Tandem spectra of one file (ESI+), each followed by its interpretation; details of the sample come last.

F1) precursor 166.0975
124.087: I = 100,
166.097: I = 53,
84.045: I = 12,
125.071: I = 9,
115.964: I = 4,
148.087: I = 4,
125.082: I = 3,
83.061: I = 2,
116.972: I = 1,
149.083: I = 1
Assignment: Ion formula C8H12N3O+; adduct and structure open. Likely class: Organonitrogen compounds. Eluted at 8.1 min.
Assigned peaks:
84.045 C4H6NO+
124.087 C6H10N3+
125.071 C6H9N2O+
166.097 precursor

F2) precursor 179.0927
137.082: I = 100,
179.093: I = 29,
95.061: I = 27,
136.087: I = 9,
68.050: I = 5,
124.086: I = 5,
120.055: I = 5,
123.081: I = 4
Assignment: C8H11N4O+; most likely C8H10N4O as [M+H]+. No structure assigned. Eluted at 7.8 min.
Assigned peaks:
68.050 C4H6N+
95.061 C5H7N2+
120.055 C6H6N3+
136.087 C7H10N3+
137.082 C6H9N4+
179.093 precursor

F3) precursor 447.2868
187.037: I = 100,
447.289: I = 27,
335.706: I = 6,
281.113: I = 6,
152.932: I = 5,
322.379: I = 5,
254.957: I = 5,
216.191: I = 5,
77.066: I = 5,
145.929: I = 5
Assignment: No annotation. Eluted at 7.4 min.

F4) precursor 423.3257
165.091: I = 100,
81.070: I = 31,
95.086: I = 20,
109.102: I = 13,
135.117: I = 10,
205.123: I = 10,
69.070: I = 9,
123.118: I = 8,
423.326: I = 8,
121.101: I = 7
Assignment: Ion formula C29H43O2+; adduct and structure open. Likely class: Prenol lipids. Eluted at 7.5 min.
Assigned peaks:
69.070 C5H9+
81.070 C6H9+
95.086 C7H11+
109.102 C8H13+
121.101 C9H13+
123.118 C9H15+
135.117 C10H15+
165.091 C10H13O2+
205.123 C13H17O2+
423.326 precursor
Ranked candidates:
CC(C)=CCCC(C)=CC=CC(C)=CCCC1(C)CCc2c(C)c(O)c(C)c(C)c2O1 as [M+H]+ (22%)
Vatiquinone, CC(C)=CCCC(C)=CCCC(C)=CCCC(C)(O)CCC1=C(C)C(=O)C(C)=C(C)C1=O as [M+H-H2O]+ (21%)
something else (57%)

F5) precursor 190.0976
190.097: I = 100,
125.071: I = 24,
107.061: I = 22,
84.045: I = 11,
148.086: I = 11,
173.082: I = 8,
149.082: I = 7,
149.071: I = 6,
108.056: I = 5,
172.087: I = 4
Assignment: Ion formula C10H12N3O+; adduct and structure open. Eluted at 7.6 min.
Assigned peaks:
84.045 C4H6NO+
107.061 C6H7N2+
108.056 C5H6N3+
125.071 C6H9N2O+
148.086 C8H10N3+
149.071 C8H9N2O+
172.087 C10H10N3+
190.097 precursor

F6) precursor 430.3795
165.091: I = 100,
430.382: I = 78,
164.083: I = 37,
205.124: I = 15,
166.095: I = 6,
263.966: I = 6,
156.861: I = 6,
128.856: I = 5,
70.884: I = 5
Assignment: Not annotated. Eluted at 8.1 min.

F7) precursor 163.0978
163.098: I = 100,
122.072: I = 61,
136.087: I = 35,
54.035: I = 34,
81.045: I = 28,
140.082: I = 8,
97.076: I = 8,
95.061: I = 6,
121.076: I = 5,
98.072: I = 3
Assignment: Ion formula C8H11N4+; adduct and structure open. Eluted at 8.2 min.
Assigned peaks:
54.035 C3H4N+
81.045 C4H5N2+
95.061 C5H7N2+
97.076 C5H9N2+
98.072 C4H8N3+
121.076 C7H9N2+
122.072 C6H8N3+
136.087 C7H10N3+
163.098 precursor

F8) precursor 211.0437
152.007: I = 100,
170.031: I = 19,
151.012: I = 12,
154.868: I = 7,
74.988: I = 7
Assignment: Unassigned. Eluted at 8.3 min.

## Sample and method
Species: Homo sapiens
MS platform: Q Exactive
This injection: time: visit T1; treatment: anti-inflammatory diet; clinical group: rheumatoid arthritis; extract: methanol-water (1:1); method: C18 reverse phase, ESI positive, Q Exactive; material: feces
Data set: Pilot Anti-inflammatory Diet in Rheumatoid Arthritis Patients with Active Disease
